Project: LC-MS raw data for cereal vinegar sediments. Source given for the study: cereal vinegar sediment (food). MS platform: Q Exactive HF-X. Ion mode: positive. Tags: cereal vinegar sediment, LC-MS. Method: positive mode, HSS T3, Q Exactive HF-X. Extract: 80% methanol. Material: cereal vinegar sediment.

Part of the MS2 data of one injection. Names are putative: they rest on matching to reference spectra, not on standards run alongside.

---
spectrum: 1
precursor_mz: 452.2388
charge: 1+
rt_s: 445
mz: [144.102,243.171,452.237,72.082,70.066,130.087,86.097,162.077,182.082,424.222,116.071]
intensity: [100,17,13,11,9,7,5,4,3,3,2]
Ion formula C22H34N3O7+; adduct and structure open. Class: Carboxylic acids and derivatives.
Peak formulas, by exact mass: 452.237 C22H34N3O7+ (precursor); 243.171 C12H23N2O3+; 162.077 C6H12NO4+; 144.102 C7H14NO2+; 130.087 C6H12NO2+; 86.097 C5H12N+; 72.082 C4H10N+; 70.066 C4H8N+

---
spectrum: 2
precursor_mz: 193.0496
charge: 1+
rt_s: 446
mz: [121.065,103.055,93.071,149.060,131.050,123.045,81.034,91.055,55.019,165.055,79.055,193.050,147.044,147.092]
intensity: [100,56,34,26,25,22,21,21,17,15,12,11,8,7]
Level 3: related to the [M+H-H2O]+ ion of Genipin, COC(=O)C1=COC(O)C2C(CO)=CCC12, with -CH4 (-16.0313 Da). That gives C10H9O4+. Treat the relationship as a lead only.
Peak formulas, by exact mass: 193.050 C10H9O4+ (precursor); 165.055 C9H9O3+ (CO lost); 149.060 C9H9O2+ (CO2 lost); 147.044 C9H7O2+ (CH2O2 lost); 131.050 C9H7O+ (CH2O3 lost); 121.065 C8H9O+ (C2O3 lost); 103.055 C8H7+ (C2H2O4 lost); 93.071 C7H9+ (C3O4 lost); 91.055 C7H7+; 81.034 C5H5O+; 79.055 C6H7+; 55.019 C3H3O+

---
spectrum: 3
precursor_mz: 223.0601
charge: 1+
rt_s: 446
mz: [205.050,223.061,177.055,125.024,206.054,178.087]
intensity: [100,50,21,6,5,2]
Ion C11H11O5+, likely [M+H]+ of C11H10O5; structure open.
Peak formulas, by exact mass: 223.061 C11H11O5+ (precursor); 205.050 C11H9O4+ (H2O lost); 177.055 C10H9O3+ (CH2O2 lost); 125.024 C6H5O3+ (C5H6O2 lost)

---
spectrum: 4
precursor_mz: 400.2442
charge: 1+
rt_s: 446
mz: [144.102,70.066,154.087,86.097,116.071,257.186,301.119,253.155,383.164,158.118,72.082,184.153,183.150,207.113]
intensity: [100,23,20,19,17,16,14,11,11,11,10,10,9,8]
Ion C19H34N3O6+, likely [M+H]+ of C19H33N3O6; structure open.
Peak formulas, by exact mass: 257.186 C13H25N2O3+; 253.155 C13H21N2O3+; 207.113 C11H15N2O2+; 183.150 C10H19N2O+; 158.118 C8H16NO2+; 154.087 C8H12NO2+; 144.102 C7H14NO2+; 116.071 C5H10NO2+; 86.097 C5H12N+; 72.082 C4H10N+; 70.066 C4H8N+

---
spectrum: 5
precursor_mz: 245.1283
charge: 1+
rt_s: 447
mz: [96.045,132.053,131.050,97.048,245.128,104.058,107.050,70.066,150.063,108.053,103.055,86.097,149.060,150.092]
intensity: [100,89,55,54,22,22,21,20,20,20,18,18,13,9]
Ion formula C14H17N2O2+; adduct and structure open.
Chance of each structure for C14H16N2O2 [M+H]+: cyclo(L-Phe-D-Pro), O=C1NC(Cc2ccccc2)C(=O)N2CCCC12 (0.13); N-(2-oxopiperidin-3-yl)-3-phenylprop-2-enamide, O=C(C=Cc1ccccc1)NC1CCCNC1=O (0.03); not listed (0.84)
Peak formulas, by exact mass: 245.128 C14H17N2O2+ (precursor); 150.092 C9H12NO+ (C5H5NO lost); 149.060 C9H9O2+ (C5H8N2 lost); 131.050 C9H7O+; 107.050 C7H7O+; 103.055 C8H7+; 96.045 C5H6NO+; 86.097 C5H12N+; 70.066 C4H8N+

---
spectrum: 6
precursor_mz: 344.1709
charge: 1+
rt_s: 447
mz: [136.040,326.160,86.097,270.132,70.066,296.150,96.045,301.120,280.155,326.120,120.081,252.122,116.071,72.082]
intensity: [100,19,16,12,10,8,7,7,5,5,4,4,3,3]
Formula only (level 4): ion C16H26NO7+; adduct uncertain.
Peak formulas, by exact mass: 296.150 C15H22NO5+ (CH4O2 lost); 280.155 C15H22NO4+ (CH2O2 + H2O lost); 136.040 C7H6NO2+; 120.081 C8H10N+; 96.045 C5H6NO+; 86.097 C5H12N+; 70.066 C4H8N+

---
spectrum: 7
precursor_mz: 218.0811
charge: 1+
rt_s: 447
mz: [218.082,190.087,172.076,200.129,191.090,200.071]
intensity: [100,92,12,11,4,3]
Ion formula C12H12NO3+; adduct and structure open. Class: Quinolines and derivatives.
Peak formulas, by exact mass: 218.082 C12H12NO3+ (precursor); 190.087 C11H12NO2+ (CO lost); 172.076 C11H10NO+ (CH2O2 lost)

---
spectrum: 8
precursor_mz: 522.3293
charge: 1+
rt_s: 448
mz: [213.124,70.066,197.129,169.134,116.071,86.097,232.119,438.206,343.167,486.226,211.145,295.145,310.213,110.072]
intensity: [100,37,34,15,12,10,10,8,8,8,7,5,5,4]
Ion C26H44N5O6+, likely [M+H]+ of C26H43N5O6; structure open. Class: Polypeptides.
Peak formulas, by exact mass: 310.213 C16H28N3O3+; 232.119 C10H18NO5+; 213.124 C10H17N2O3+; 211.145 C11H19N2O2+; 197.129 C10H17N2O2+; 169.134 C9H17N2O+; 116.071 C5H10NO2+; 110.072 C5H8N3+; 86.097 C5H12N+; 70.066 C4H8N+

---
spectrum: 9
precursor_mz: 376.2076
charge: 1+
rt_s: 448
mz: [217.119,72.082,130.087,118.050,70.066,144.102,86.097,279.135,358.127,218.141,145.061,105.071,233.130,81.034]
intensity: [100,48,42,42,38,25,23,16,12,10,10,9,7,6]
Ion C16H30N3O7+, likely [M+H]+ of C16H29N3O7; structure open.
Peak formulas, by exact mass: 279.135 C14H19N2O4+ (C2H11NO3 lost); 233.130 C13H17N2O2+; 217.119 C9H17N2O4+; 145.061 C5H9N2O3+; 144.102 C7H14NO2+; 130.087 C6H12NO2+; 118.050 C4H8NO3+; 105.071 C8H9+; 86.097 C5H12N+; 81.034 C5H5O+; 72.082 C4H10N+; 70.066 C4H8N+

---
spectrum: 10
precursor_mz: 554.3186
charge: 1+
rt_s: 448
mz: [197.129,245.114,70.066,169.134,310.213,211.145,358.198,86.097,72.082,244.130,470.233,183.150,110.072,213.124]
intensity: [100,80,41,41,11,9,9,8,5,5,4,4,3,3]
Ion C26H44N5O8+, likely [M+H]+ of C26H43N5O8; structure open. Class: Polypeptides.
Peak formulas, by exact mass: 358.198 C16H28N3O6+; 310.213 C16H28N3O3+; 245.114 C10H17N2O5+; 244.130 C10H18N3O4+; 211.145 C11H19N2O2+; 197.129 C10H17N2O2+; 183.150 C10H19N2O+; 169.134 C9H17N2O+; 86.097 C5H12N+; 72.082 C4H10N+; 70.066 C4H8N+

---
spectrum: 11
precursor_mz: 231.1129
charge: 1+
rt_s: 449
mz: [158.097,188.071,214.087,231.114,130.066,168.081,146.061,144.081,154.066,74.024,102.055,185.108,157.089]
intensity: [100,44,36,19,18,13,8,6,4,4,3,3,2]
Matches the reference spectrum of Tetrahydroharman-3-carboxylic acid. Formula C13H14N2O2, ion [M+H]+, structure CC1NC(C(=O)O)Cc2c1[nH]c1ccccc21. Compound class: Alkaloids and derivatives / Harmala alkaloids.
Peak formulas, by exact mass: 231.114 C13H15N2O2+ (precursor); 214.087 C13H12NO2+ (NH3 lost); 188.071 C11H10NO2+ (C2H5N lost); 185.108 C12H13N2+ (CH2O2 lost); 168.081 C12H10N+ (CH5NO2 lost); 158.097 C11H12N+ (C2H3NO2 lost); 154.066 C11H8N+ (C2H7NO2 lost); 146.061 C9H8NO+ (C4H7NO lost); 144.081 C10H10N+ (C3H5NO2 lost); 130.066 C9H8N+ indolylmethyl (quinolinium); 102.055 C4H8NO2+; 74.024 C2H4NO2+

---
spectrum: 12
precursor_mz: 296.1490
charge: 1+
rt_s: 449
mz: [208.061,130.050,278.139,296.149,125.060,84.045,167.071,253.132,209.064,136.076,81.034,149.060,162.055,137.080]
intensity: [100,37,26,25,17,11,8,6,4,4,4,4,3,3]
Ion C15H22NO5+, likely [M+H]+ of C15H21NO5; structure open.
Peak formulas, by exact mass: 296.149 C15H22NO5+ (precursor); 278.139 C15H20NO4+ (H2O lost); 208.061 C10H10NO4+ (C5H12O lost); 167.071 C9H11O3+; 136.076 C8H10NO+; 130.050 C5H8NO3+; 125.060 C7H9O2+; 84.045 C4H6NO+

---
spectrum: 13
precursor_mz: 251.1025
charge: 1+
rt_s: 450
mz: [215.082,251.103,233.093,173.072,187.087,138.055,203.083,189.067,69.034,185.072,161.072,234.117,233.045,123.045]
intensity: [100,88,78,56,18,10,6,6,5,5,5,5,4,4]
Ion C12H15N2O4+, likely [M+H]+ of C12H14N2O4; structure open.
Chance of each structure for C12H14N2O4 [M+H]+: 2-(furan-2-yl)-5-(2S,3S,4-trihydroxybutyl)pyrazine, OCC(O)C(O)Cc1cnc(-c2ccco2)cn1 (0.18); 2-(furan-2-yl)-6-(2S,3S,4-trihydroxybutyl)pyrazine, OCC(O)C(O)Cc1cncc(-c2ccco2)n1 (0.12); OCC(O)C(O)C(O)c1cnc2ccccc2n1 (0.05); not listed (0.65)
Peak formulas, by exact mass: 251.103 C12H15N2O4+ (precursor); 233.093 C12H13N2O3+ (H2O lost); 215.082 C12H11N2O2+ (2 H2O lost); 203.083 C11H11N2O2+ (CH4O2 lost); 189.067 C10H9N2O2+ (C2H6O2 lost); 187.087 C11H11N2O+ (CH2O2 + H2O lost); 185.072 C11H9N2O+ (CH6O3 lost); 173.072 C10H9N2O+ (C2H6O3 lost); 161.072 C9H9N2O+ (C3H6O3 lost); 138.055 C7H8NO2+; 123.045 C7H7O2+; 69.034 C4H5O+

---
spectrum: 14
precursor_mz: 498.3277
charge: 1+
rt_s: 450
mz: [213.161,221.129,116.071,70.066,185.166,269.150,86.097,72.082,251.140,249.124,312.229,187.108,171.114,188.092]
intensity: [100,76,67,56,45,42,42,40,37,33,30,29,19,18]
Ion C24H44N5O6+, likely [M+H]+ of C24H43N5O6; structure open. Class: Polypeptides.
Peak formulas, by exact mass: 312.229 C16H30N3O3+; 269.150 C13H21N2O4+; 251.140 C13H19N2O3+; 249.124 C13H17N2O3+; 221.129 C12H17N2O2+; 213.161 C11H21N2O2+; 188.092 C8H14NO4+; 187.108 C8H15N2O3+; 185.166 C10H21N2O+; 171.114 C8H15N2O2+; 116.071 C5H10NO2+; 86.097 C5H12N+; 72.082 C4H10N+; 70.066 C4H8N+

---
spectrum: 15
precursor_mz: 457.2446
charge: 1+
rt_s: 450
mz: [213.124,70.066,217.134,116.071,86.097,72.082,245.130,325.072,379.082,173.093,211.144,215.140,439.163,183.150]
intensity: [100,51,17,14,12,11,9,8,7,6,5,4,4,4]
Ion C24H33N4O5+, likely [M+H]+ of C24H32N4O5; structure open. Class: Polypeptides.
Chance of each structure for C24H32N4O5 [M+H]+: O=C(NC(Cc1ccccc1)C(=O)N1CCCC1C(=O)N1CCCC1C(=O)O)C1CCCN1 (in silico) (0.11); NC(Cc1ccccc1)C(=O)N1CCCC1C(=O)N1CCCC1C(=O)N1CCCC1C(=O)O (in silico) (0.06); not listed (0.83)
Peak formulas, by exact mass: 245.130 C14H17N2O2+; 217.134 C13H17N2O+; 213.124 C10H17N2O3+; 211.144 C11H19N2O2+; 173.093 C7H13N2O3+; 116.071 C5H10NO2+; 86.097 C5H12N+; 72.082 C4H10N+; 70.066 C4H8N+

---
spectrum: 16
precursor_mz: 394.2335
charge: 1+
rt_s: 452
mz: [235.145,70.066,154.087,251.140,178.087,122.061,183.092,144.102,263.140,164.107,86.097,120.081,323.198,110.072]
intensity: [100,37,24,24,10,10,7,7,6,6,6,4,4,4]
Ion C20H32N3O5+, likely [M+H]+ of C20H31N3O5; structure open.
Peak formulas, by exact mass: 323.198 C17H27N2O4+ (C3H5NO lost); 263.140 C14H19N2O3+; 251.140 C13H19N2O3+; 235.145 C13H19N2O2+; 183.092 C12H11N2+; 178.087 C10H12NO2+; 164.107 C10H14NO+; 154.087 C8H12NO2+; 144.102 C7H14NO2+; 122.061 C7H8NO+; 120.081 C8H10N+; 86.097 C5H12N+; 70.066 C4H8N+

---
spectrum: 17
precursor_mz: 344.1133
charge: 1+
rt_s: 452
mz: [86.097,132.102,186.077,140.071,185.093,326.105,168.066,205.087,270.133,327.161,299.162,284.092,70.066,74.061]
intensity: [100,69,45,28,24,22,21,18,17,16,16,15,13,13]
Formula C18H17NO6 ([M+H]+), rings plus double bonds: 11. No structure assigned.
Peak formulas, by exact mass: 326.105 C18H16NO5+ (H2O lost); 284.092 C16H14NO4+ (C2H4O2 lost); 205.087 C12H13O3+; 186.077 C8H12NO4+; 168.066 C8H10NO3+; 140.071 C7H10NO2+; 74.061 C3H8NO+; 70.066 C4H8N+

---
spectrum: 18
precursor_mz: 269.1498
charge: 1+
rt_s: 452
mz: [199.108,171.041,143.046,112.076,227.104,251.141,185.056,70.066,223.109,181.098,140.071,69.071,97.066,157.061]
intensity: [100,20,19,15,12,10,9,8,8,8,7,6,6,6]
Ion formula C13H21N2O4+; adduct and structure open. May be an in-source fragment of 14.
Peak formulas, by exact mass: 251.141 C13H19N2O3+ (H2O lost); 227.104 C10H15N2O4+ (C3H6 lost); 223.109 C11H15N2O3+ (C2H6O lost); 199.108 C9H15N2O3+ (C4H6O lost); 185.056 C7H9N2O4+ (C6H12 lost); 181.098 C9H13N2O2+ (C4H8O2 lost); 171.041 C6H7N2O4+ (C7H14 lost); 157.061 C6H9N2O3+; 143.046 C5H7N2O3+; 140.071 C7H10NO2+; 112.076 C6H10NO+; 97.066 C6H9O+; 70.066 C4H8N+; 69.071 C5H9+

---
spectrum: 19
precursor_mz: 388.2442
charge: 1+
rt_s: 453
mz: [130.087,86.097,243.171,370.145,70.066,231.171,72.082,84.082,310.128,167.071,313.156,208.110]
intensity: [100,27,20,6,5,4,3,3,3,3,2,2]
Ion C18H34N3O6+, likely [M+H]+ of C18H33N3O6; structure open. Class: Carboxylic acids and derivatives.
Peak formulas, by exact mass: 243.171 C12H23N2O3+; 130.087 C6H12NO2+; 86.097 C5H12N+; 70.066 C4H8N+

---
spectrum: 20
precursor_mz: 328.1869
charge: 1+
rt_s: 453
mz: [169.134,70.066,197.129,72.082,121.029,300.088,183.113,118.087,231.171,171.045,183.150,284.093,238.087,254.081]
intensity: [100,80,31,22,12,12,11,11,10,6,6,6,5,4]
Ion C15H26N3O5+, likely [M+H]+ of C15H25N3O5; structure open.
Peak formulas, by exact mass: 231.171 C11H23N2O3+ (C4H3NO2 lost); 197.129 C10H17N2O2+; 183.150 C10H19N2O+; 183.113 C9H15N2O2+; 171.045 C11H7O2+; 169.134 C9H17N2O+; 121.029 C7H5O2+; 118.087 C5H12NO2+; 72.082 C4H10N+; 70.066 C4H8N+

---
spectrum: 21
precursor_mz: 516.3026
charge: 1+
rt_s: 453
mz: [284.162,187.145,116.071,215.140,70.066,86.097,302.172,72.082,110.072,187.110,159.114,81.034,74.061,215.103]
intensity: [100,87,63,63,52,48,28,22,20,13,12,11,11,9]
Ion C23H42N5O8+, likely [M+H]+ of C23H41N5O8; structure open.
Peak formulas, by exact mass: 302.172 C13H24N3O5+; 284.162 C13H22N3O4+; 215.140 C10H19N2O3+; 215.103 C9H15N2O4+; 187.145 C9H19N2O2+; 159.114 C7H15N2O2+; 116.071 C5H10NO2+; 110.072 C5H8N3+; 86.097 C5H12N+; 81.034 C5H5O+; 74.061 C3H8NO+; 72.082 C4H10N+; 70.066 C4H8N+

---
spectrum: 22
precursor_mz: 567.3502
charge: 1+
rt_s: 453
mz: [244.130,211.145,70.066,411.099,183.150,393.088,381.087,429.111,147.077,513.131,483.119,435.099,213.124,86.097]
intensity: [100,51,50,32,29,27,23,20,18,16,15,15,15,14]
Ion C27H47N6O7+, likely [M+H]+ of C27H46N6O7; structure open. Class: Polypeptides.
Peak formulas, by exact mass: 244.130 C10H18N3O4+; 213.124 C10H17N2O3+; 211.145 C11H19N2O2+; 183.150 C10H19N2O+; 147.077 C5H11N2O3+; 86.097 C5H12N+; 70.066 C4H8N+

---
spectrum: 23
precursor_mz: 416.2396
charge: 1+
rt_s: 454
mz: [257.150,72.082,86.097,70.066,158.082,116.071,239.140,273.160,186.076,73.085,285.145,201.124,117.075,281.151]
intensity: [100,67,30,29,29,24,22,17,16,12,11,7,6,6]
Ion C19H34N3O7+, likely [M+H]+ of C19H33N3O7; structure open.
Peak formulas, by exact mass: 285.145 C13H21N2O5+; 281.151 C14H21N2O4+; 273.160 C16H21N2O2+; 257.150 C12H21N2O4+; 239.140 C12H19N2O3+; 201.124 C9H17N2O3+; 186.076 C8H12NO4+; 158.082 C7H12NO3+; 116.071 C5H10NO2+; 86.097 C5H12N+; 72.082 C4H10N+; 70.066 C4H8N+

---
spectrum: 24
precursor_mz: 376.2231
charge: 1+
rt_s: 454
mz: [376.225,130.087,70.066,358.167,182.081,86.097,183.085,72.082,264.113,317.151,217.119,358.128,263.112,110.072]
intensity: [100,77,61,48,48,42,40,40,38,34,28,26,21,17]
Ion formula C20H30N3O4+; adduct and structure open. This ion alone may not settle the call.
Peak formulas, by exact mass: 376.225 C20H30N3O4+ (precursor); 317.151 C17H21N2O4+ (C3H9N lost); 217.119 C9H17N2O4+; 182.081 C9H12NO3+; 130.087 C6H12NO2+; 110.072 C5H8N3+; 86.097 C5H12N+; 72.082 C4H10N+; 70.066 C4H8N+

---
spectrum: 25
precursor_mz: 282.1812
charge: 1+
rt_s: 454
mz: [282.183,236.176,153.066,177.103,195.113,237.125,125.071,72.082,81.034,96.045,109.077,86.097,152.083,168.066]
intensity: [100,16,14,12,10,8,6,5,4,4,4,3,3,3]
Ion C14H24N3O3+, likely [M+H]+ of C14H23N3O3; structure open.
Peak formulas, by exact mass: 282.183 C14H24N3O3+ (precursor); 237.125 C12H17N2O3+ (C2H7N lost); 236.176 C13H22N3O+ (CH2O2 lost); 195.113 C10H15N2O2+ (C4H9NO lost); 177.103 C10H13N2O+; 168.066 C8H10NO3+; 153.066 C7H9N2O2+; 152.083 C7H10N3O+; 125.071 C6H9N2O+; 109.077 C6H9N2+; 96.045 C5H6NO+; 86.097 C5H12N+; 81.034 C5H5O+; 72.082 C4H10N+

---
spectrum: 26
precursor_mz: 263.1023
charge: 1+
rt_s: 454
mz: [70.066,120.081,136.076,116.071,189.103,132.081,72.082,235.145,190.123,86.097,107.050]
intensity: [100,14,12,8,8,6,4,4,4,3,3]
Ion C13H15N2O4+, likely [M+H]+ of C13H14N2O4; structure open. Class: Carboxylic acids and derivatives.
Peak formulas, by exact mass: 189.103 C11H13N2O+ (C2H2O3 lost); 136.076 C8H10NO+; 132.081 C9H10N+; 120.081 C8H10N+; 116.071 C5H10NO2+; 72.082 C4H10N+; 70.066 C4H8N+

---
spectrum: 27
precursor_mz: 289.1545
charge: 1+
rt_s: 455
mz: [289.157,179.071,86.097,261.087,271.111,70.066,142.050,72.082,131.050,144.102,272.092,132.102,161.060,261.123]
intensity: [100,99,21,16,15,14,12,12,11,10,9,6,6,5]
Ion formula probably C16H21N2O3+. This ion alone may not settle the call.
Peak formulas, by exact mass: 289.157 C16H21N2O3+ (precursor); 179.071 C10H11O3+; 161.060 C10H9O2+; 144.102 C7H14NO2+; 142.050 C6H8NO3+; 132.102 C6H14NO2+; 131.050 C9H7O+; 86.097 C5H12N+; 72.082 C4H10N+; 70.066 C4H8N+

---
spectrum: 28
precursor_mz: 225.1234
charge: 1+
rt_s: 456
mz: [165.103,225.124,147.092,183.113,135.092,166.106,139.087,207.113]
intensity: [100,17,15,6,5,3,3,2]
Ion formula C11H17N2O3+; adduct and structure open.
Peak formulas, by exact mass: 225.124 C11H17N2O3+ (precursor); 183.113 C9H15N2O2+ (C2H2O lost); 165.103 C9H13N2O+ (C2H4O2 lost); 147.092 C9H11N2+ (C2H6O3 lost); 135.092 C8H11N2+ (C3H6O3 lost)

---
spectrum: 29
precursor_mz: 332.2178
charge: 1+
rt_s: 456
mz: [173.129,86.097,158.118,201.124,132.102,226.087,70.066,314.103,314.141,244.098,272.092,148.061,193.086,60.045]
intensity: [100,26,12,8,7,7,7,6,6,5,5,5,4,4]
Ion C15H30N3O5+, likely [M+H]+ of C15H29N3O5; structure open.
Peak formulas, by exact mass: 201.124 C9H17N2O3+; 173.129 C8H17N2O2+; 158.118 C8H16NO2+; 148.061 C5H10NO4+; 132.102 C6H14NO2+; 86.097 C5H12N+; 70.066 C4H8N+

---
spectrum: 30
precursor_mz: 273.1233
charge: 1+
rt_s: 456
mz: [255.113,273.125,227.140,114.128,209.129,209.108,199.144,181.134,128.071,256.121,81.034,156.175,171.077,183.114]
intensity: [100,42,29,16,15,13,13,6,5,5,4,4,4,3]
Ion formula C15H17N2O3+; adduct and structure open.
Peak formulas, by exact mass: 273.125 C15H17N2O3+ (precursor); 255.113 C15H15N2O2+ (H2O lost); 209.108 C14H13N2+ (CH2O2 + H2O lost); 128.071 C6H10NO2+; 81.034 C5H5O+

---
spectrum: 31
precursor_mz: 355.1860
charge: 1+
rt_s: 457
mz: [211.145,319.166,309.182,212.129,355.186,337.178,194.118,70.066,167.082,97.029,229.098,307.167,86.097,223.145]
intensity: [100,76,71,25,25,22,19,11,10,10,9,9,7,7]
Ion C17H27N2O6+, likely [M+H]+ of C17H26N2O6; structure open.
Chance of each structure for C17H26N2O6 [M+H]+: CC(C)CC1C(=O)N2CCCC2C2(O)OC(C(=O)O)(C(C)C)C(=O)N12 (0.27); not listed (0.73)
Peak formulas, by exact mass: 355.186 C17H27N2O6+ (precursor); 337.178 C17H25N2O5+ (H2O lost); 319.166 C17H23N2O4+ (2 H2O lost); 309.182 C16H25N2O4+ (CH2O2 lost); 307.167 C16H23N2O4+ (CH4O2 lost); 223.145 C12H19N2O2+; 212.129 C11H18NO3+; 211.145 C11H19N2O2+; 194.118 C11H16NO2+; 167.082 C8H11N2O2+; 97.029 C5H5O2+; 86.097 C5H12N+; 70.066 C4H8N+

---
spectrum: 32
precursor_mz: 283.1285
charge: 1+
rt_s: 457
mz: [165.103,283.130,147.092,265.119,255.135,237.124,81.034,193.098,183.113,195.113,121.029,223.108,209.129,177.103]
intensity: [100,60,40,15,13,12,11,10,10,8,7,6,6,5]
Ion formula C13H19N2O5+; adduct and structure open.
Peak formulas, by exact mass: 283.130 C13H19N2O5+ (precursor); 265.119 C13H17N2O4+ (H2O lost); 255.135 C12H19N2O4+ (CO lost); 237.124 C12H17N2O3+ (CH2O2 lost); 223.108 C11H15N2O3+ (C2H4O2 lost); 209.129 C11H17N2O2+ (C2H2O3 lost); 195.113 C10H15N2O2+ (C3H4O3 lost); 193.098 C10H13N2O2+ (C3H6O3 lost); 183.113 C9H15N2O2+; 177.103 C10H13N2O+; 165.103 C9H13N2O+; 147.092 C9H11N2+; 121.029 C7H5O2+; 81.034 C5H5O+

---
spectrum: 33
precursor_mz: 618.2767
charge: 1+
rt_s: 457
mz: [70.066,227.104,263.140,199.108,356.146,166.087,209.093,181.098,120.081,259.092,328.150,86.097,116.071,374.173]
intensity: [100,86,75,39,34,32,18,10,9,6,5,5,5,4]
Ion C29H40N5O10+, likely [M+H]+ of C29H39N5O10; structure open.
Peak formulas, by exact mass: 374.173 C19H24N3O5+; 356.146 C15H22N3O7+; 263.140 C14H19N2O3+; 227.104 C10H15N2O4+; 209.093 C10H13N2O3+; 199.108 C9H15N2O3+; 181.098 C9H13N2O2+; 166.087 C9H12NO2+; 120.081 C8H10N+; 116.071 C5H10NO2+; 86.097 C5H12N+; 70.066 C4H8N+
